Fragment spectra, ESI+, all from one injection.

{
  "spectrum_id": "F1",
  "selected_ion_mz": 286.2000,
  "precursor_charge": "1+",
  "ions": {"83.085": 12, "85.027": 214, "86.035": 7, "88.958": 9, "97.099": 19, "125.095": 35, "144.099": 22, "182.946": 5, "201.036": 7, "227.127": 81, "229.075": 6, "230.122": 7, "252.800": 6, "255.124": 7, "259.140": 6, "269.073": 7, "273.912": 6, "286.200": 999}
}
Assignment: acylcarnitine; CAR 8:1; C15H27NO4; [M+H]+. The chain is known only by its carbons and double bonds. Eluted at 4.9 min.
Peaks:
83.085 = C6H11+
85.027 = C4H5O2+
97.099 = C7H13+
125.095 = C8H13O+
227.127 = C12H19O4+
286.200 = C15H28NO4+ precursor

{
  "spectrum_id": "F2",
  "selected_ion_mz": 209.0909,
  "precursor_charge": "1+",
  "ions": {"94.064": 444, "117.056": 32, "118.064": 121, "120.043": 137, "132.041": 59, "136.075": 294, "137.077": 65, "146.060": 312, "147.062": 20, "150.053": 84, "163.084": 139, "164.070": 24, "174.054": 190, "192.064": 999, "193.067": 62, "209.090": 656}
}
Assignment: C10H12N2O3, seen as [M+H]+. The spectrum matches Kynurenine, Nc1ccccc1C(=O)CC(N)C(=O)O (MSI level 2). A positional isomer or stereoisomer could give the same spectrum. Eluted at 1.1 min.
Peaks:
94.064 = C6H8N+ (piece *c1ccccc1N)
118.064 = C8H8N+
120.043 = C7H6NO+ (piece *C(=O)c1ccccc1N)
136.075 = C8H10NO+ (piece *CC(=O)c1ccccc1N)
146.060 = C9H8NO+
150.053 = C8H8NO2+
163.084 = C9H11N2O+
164.070 = C9H10NO2+
174.054 = C10H8NO2+
192.064 = C10H10NO3+
209.090 = C10H13N2O3+ precursor

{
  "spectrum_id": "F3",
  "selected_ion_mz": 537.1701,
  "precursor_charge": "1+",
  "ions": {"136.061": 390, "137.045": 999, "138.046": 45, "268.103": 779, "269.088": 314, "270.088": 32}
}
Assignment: Composition C20H25N8O10+; not identified further. Eluted at 1.1 min.
Structure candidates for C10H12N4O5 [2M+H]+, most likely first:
Inosine, O=c1nc[nH]c2c1ncn2C1OC(CO)C(O)C1O: 0.30
other: 0.70

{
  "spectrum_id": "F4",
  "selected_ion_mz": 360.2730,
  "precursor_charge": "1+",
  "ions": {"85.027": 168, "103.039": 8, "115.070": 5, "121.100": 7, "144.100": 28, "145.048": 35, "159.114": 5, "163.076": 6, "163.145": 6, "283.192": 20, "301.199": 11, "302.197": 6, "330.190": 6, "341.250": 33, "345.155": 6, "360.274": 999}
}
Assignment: CAR 12:0;O, C19H37NO5, [M+H]+; acylcarnitine by its class-specific fragments. Eluted at 6.3 min.
Peaks:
85.027 = C4H5O2+
103.039 = C4H7O3+
121.100 = C9H13+
144.100 = C7H14NO2+
145.048 = C6H9O4+
301.199 = C16H29O5+
360.274 = C19H38NO5+ precursor

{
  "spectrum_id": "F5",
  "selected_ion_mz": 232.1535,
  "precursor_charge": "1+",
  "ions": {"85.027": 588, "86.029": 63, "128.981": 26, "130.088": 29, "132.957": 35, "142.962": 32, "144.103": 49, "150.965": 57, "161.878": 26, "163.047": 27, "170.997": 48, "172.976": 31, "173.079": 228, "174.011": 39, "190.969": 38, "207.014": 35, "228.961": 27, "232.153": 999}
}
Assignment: acylcarnitine; CAR 4:0; C11H21NO4; [M+H]+. Branching and the place of the chain on the backbone are not determined. Eluted at 1.0 min.
Peaks:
85.027 = C4H5O2+
173.079 = C8H13O4+
232.153 = C11H22NO4+ precursor

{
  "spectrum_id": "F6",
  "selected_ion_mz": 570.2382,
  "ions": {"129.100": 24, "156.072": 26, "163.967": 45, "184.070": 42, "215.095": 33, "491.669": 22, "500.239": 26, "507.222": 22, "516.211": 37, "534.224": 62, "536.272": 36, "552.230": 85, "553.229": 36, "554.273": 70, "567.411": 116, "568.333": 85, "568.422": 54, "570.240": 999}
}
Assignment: No annotation. Eluted at 5.5 min.

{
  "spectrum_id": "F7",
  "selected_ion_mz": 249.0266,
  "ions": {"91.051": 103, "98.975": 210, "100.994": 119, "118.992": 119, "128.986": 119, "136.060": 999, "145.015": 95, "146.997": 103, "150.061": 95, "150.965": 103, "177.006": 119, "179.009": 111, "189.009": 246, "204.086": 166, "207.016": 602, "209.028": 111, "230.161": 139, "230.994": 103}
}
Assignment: Unassigned. Eluted at 2.3 min.

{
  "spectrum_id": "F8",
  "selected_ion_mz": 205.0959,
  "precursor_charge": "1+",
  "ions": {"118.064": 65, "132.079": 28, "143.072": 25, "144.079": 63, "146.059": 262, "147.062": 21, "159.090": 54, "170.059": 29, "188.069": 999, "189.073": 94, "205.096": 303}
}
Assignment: Putatively Tryptophan (C11H12N2O2, [M+H]+): NC(Cc1c[nH]c2ccccc12)C(=O)O Ambiguous: O=C(O)CNCc1c[nH]c2ccccc12 fits too. Eluted at 2.7 min.
Peaks:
118.064 = C8H8N+
132.079 = C9H10N+
144.079 = C10H10N+
146.059 = C9H8NO+
159.090 = C10H11N2+
170.059 = C11H8NO+
188.069 = C11H10NO2+
205.096 = C11H13N2O2+ precursor

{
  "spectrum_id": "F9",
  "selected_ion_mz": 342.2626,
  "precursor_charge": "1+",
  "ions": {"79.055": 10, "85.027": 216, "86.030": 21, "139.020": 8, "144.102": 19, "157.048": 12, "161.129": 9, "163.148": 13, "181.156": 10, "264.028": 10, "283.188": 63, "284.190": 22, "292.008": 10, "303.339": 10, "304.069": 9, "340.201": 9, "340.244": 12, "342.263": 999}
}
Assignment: Level 3: CAR 12:1 | C19H35NO4 | [M+H]+. Eluted at 6.7 min.
Peaks:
79.055 = C6H7+
85.027 = C4H5O2+
144.102 = C7H14NO2+
157.048 = C7H9O4+
163.148 = C12H19+
181.156 = C12H21O+
283.188 = C16H27O4+
342.263 = C19H36NO4+ precursor

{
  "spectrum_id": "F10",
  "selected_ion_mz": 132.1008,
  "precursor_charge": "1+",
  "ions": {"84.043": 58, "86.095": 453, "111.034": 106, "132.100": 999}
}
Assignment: C6H14NO2+; most likely C6H13NO2 as [M+H]+. No structure assigned. Eluted at 5.2 min.
Peaks:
84.043 = C4H6NO+
86.095 = C5H12N+
132.100 = C6H14NO2+ precursor
Structure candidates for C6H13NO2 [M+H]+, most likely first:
Isoleucine, CCC(C)C(N)C(=O)O: 0.30
Leucine, CC(C)CC(N)C(=O)O: 0.05
other: 0.65

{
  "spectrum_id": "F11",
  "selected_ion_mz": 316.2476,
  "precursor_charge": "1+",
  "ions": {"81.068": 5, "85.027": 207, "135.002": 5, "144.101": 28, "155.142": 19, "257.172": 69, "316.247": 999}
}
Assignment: Level 3: CAR 10:0 | C17H33NO4 | [M+H]+. Eluted at 6.4 min.
Peaks:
85.027 = C4H5O2+
144.101 = C7H14NO2+
155.142 = C10H19O+
257.172 = C14H25O4+
316.247 = C17H34NO4+ precursor

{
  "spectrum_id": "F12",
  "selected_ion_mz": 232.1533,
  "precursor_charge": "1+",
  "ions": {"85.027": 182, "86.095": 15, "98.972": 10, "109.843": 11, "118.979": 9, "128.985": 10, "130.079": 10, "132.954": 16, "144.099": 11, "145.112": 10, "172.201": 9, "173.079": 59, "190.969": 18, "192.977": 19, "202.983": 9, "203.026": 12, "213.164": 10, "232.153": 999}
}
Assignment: Composition C11H22NO4+; not identified further. Eluted at 2.6 min.
Peaks:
85.027 = C4H5O2+
86.095 = C5H12N+
173.079 = C8H13O4+
232.153 = C11H22NO4+ precursor

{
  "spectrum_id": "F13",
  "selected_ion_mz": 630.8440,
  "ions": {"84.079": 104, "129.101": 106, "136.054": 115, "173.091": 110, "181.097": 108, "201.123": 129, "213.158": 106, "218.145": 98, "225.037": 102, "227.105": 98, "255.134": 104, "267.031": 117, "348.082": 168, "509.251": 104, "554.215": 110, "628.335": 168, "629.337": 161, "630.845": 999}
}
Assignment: Unknown. Eluted at 3.5 min.

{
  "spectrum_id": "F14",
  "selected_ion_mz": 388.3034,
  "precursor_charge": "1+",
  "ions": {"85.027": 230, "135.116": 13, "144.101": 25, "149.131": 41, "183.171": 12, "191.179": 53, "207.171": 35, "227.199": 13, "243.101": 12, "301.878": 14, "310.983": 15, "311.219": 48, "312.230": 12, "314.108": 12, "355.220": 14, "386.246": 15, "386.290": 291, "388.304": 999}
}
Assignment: CAR 14:0;O, C21H41NO5, [M+H]+; acylcarnitine by its class-specific fragments. Only the carbons, unsaturation and extra oxygens of the chain are known. Eluted at 6.7 min.
Peaks:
85.027 = C4H5O2+
135.116 = C10H15+
144.101 = C7H14NO2+
149.131 = C11H17+
191.179 = C14H23+
207.171 = C14H23O+
227.199 = C14H27O2+
311.219 = C18H31O4+
388.304 = C21H42NO5+ precursor

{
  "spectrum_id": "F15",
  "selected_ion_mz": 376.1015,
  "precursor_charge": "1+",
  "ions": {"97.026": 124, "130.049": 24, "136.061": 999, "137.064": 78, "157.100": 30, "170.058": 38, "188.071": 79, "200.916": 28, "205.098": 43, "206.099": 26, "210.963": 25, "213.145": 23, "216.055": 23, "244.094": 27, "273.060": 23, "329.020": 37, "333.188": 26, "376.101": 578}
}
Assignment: C12H19N5O7P+; most likely C12H18N5O7P as [M+H]+. No structure assigned. Eluted at 2.9 min.
Peaks:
205.098 = C9H18O3P+
376.101 = C12H19N5O7P+ precursor
Structure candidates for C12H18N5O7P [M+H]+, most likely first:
CCOP(=O)(O)OCC1OC(n2cnc3c(N)ncnc32)C(O)C1O: 0.26
other: 0.74

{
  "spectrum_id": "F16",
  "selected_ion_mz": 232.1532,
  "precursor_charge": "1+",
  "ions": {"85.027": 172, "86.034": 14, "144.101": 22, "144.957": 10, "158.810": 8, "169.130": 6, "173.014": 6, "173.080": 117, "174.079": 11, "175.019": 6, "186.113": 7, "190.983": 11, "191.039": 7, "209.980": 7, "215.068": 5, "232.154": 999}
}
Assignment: Lipid CAR 4:0 (C11H21NO4, [M+H]+), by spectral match. Eluted at 2.1 min.
Peaks:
85.027 = C4H5O2+
144.101 = C7H14NO2+
173.080 = C8H13O4+
232.154 = C11H22NO4+ precursor

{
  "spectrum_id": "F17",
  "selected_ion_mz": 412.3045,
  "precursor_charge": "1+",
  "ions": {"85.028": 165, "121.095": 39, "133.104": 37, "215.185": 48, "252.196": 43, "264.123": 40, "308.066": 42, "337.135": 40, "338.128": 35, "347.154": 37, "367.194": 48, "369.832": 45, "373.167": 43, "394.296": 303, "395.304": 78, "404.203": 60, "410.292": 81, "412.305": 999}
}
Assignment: acylcarnitine; CAR 16:2;O; C23H41NO5; [M+H]+. Only the carbons, unsaturation and extra oxygens of the chain are known. Eluted at 6.2 min.
Peaks:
85.028 = C4H5O2+
252.196 = C15H26NO2+
394.296 = C23H40NO4+
412.305 = C23H42NO5+ precursor

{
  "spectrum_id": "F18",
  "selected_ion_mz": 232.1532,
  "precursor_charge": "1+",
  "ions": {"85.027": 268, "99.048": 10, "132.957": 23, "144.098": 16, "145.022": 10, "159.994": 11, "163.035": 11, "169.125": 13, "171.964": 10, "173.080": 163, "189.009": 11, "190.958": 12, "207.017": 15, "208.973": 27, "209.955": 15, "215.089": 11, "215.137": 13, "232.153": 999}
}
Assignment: Composition C11H22NO4+; not identified further. Eluted at 1.5 min.
Peaks:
85.027 = C4H5O2+
173.080 = C8H13O4+
232.153 = C11H22NO4+ precursor

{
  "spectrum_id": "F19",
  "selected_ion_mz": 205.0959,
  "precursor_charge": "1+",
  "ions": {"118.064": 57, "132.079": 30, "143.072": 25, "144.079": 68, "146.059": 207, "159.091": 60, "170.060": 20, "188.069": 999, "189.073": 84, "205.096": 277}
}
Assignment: Level 2: Tryptophan | C11H12N2O2 | [M+H]+ | NC(Cc1c[nH]c2ccccc12)C(=O)O Alternative with the same formula: O=C(O)CNCc1c[nH]c2ccccc12. Eluted at 2.1 min.
Peaks:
118.064 = C8H8N+
132.079 = C9H10N+
144.079 = C10H10N+
146.059 = C9H8NO+
159.091 = C10H11N2+
170.060 = C11H8NO+
188.069 = C11H10NO2+
205.096 = C11H13N2O2+ precursor

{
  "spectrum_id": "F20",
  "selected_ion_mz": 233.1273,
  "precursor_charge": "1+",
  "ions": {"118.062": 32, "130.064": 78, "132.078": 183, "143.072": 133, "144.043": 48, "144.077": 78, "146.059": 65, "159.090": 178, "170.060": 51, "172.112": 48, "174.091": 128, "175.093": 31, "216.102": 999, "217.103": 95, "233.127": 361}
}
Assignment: C13H16N2O2, seen as [M+H]+. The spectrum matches Tryptophan ethyl ester, c12ccccc1c(CC(N)C(=O)OCC)c[nH]2 (MSI level 2). A positional isomer or stereoisomer could give the same spectrum. Eluted at 4.3 min.
Peaks:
130.064 = C9H8N+ indolylmethyl (quinolinium)
144.043 = C9H6NO+
146.059 = C9H8NO+
159.090 = C10H11N2+ tryptophan immonium
170.060 = C11H8NO+
172.112 = C12H14N+
174.091 = C11H12NO+
216.102 = C13H14NO2+
233.127 = C13H17N2O2+ precursor

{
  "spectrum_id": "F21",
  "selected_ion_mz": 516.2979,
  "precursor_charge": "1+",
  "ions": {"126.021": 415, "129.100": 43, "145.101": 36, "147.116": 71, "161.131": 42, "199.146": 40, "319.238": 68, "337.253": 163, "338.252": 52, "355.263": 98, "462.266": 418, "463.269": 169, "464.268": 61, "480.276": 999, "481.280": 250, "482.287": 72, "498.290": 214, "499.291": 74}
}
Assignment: C26H45NO7S, [M+H]+: taurohyocholic acid or an isomer (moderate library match). CC(CCC(=O)NCCS(=O)(=O)O)C1CCC2C3C(O)C(O)C4CC(O)CCC4(C)C3CCC12C. Eluted at 5.3 min.
Peaks:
126.021 = C2H8NO3S+
319.238 = C24H31+
462.266 = C26H40NO4S+
480.276 = C26H42NO5S+

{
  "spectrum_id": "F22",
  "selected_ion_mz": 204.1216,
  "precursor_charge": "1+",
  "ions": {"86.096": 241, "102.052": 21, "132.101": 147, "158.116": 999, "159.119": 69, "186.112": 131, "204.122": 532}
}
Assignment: Composition C9H18NO4+; not identified further. Eluted at 4.1 min.
Peaks:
86.096 = C5H12N+
132.101 = C6H14NO2+
158.116 = C8H16NO2+
186.112 = C9H16NO3+
204.122 = C9H18NO4+ precursor

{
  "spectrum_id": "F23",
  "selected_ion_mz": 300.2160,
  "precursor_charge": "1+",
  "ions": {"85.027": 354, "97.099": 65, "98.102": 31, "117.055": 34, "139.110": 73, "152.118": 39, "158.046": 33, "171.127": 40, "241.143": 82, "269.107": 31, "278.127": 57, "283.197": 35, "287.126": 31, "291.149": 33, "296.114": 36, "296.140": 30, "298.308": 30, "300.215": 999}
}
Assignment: Composition C16H30NO4+; not identified further. Eluted at 5.4 min.
Peaks:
85.027 = C4H5O2+
97.099 = C7H13+
117.055 = C5H9O3+
139.110 = C9H15O+
241.143 = C13H21O4+
300.215 = C16H30NO4+ precursor

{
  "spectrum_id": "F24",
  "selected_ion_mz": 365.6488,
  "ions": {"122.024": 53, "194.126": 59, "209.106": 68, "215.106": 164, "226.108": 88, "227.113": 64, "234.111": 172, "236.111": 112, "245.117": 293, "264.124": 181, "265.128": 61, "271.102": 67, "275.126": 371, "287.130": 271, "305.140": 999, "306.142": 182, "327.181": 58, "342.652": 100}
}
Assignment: Unknown. Eluted at 6.0 min.

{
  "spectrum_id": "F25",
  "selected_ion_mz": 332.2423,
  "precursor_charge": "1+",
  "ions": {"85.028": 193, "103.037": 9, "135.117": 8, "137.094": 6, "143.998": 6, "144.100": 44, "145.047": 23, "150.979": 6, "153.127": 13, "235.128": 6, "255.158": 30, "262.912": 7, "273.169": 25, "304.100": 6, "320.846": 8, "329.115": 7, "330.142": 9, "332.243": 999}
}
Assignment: Lipid: CAR 10:0;O (C17H33NO5, [M+H]+). Eluted at 5.5 min.
Peaks:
85.028 = C4H5O2+
103.037 = C4H7O3+
135.117 = C10H15+
144.100 = C7H14NO2+
145.047 = C6H9O4+
153.127 = C10H17O+
255.158 = C14H23O4+
273.169 = C14H25O5+
332.243 = C17H34NO5+ precursor

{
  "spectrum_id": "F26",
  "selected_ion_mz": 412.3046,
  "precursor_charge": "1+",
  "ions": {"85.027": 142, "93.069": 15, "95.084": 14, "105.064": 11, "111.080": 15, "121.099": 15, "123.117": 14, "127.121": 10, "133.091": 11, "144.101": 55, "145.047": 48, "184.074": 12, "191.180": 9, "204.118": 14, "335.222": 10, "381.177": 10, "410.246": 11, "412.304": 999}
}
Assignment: Lipid: CAR 16:2;O (C23H41NO5, [M+H]+). The places of the oxygens and of any double bond are not determined. Eluted at 7.1 min.
Peaks:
85.027 = C4H5O2+
93.069 = C7H9+
95.084 = C7H11+
111.080 = C7H11O+
123.117 = C9H15+
144.101 = C7H14NO2+
184.074 = C12H10NO+
335.222 = C20H31O4+
412.304 = C23H42NO5+ precursor

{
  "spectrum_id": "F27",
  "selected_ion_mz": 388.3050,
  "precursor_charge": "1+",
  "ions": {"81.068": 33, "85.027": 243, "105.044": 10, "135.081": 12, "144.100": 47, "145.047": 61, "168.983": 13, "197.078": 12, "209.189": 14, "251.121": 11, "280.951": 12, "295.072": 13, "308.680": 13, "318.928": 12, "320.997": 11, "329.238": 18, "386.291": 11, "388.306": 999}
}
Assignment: CAR 14:0;O, C21H41NO5, [M+H]+; acylcarnitine by its class-specific fragments. Eluted at 7.2 min.
Peaks:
81.068 = C6H9+
85.027 = C4H5O2+
144.100 = C7H14NO2+
197.078 = C10H13O4+
209.189 = C14H25O+
388.306 = C21H42NO5+ precursor

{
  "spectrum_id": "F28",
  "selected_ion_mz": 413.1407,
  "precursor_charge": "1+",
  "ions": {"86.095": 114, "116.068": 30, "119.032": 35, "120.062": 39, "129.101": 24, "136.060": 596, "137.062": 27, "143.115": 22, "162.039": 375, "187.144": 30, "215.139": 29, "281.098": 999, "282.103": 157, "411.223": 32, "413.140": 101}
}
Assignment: [M+H]+ of C15H20N6O8. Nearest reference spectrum N6-Threonylcarbamoyladenosine, CC(O)C(NC(=O)Nc1ncnc2c1ncn2C1OC(CO)C(O)C1O)C(=O)O; the fit is partial, so an isomer is as likely. Eluted at 3.5 min.
Peaks:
281.098 = C10H13N6O4+
413.140 = C15H21N6O8+ precursor

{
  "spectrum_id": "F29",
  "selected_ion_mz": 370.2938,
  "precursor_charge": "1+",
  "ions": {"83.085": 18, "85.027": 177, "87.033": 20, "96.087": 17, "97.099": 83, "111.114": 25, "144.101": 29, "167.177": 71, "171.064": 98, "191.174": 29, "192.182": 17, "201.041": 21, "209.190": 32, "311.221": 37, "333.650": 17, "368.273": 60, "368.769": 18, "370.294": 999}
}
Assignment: Lipid: CAR 14:1 (C21H39NO4, [M+H]+). Eluted at 7.4 min.
Peaks:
83.085 = C6H11+
85.027 = C4H5O2+
97.099 = C7H13+
144.101 = C7H14NO2+
167.177 = C12H23+
171.064 = C8H11O4+
209.190 = C14H25O+
311.221 = C18H31O4+
370.294 = C21H40NO4+ precursor

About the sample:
Source: Mus musculus
Mass spectrometer: maXis
Title: CalTech murine model autism study
Accession: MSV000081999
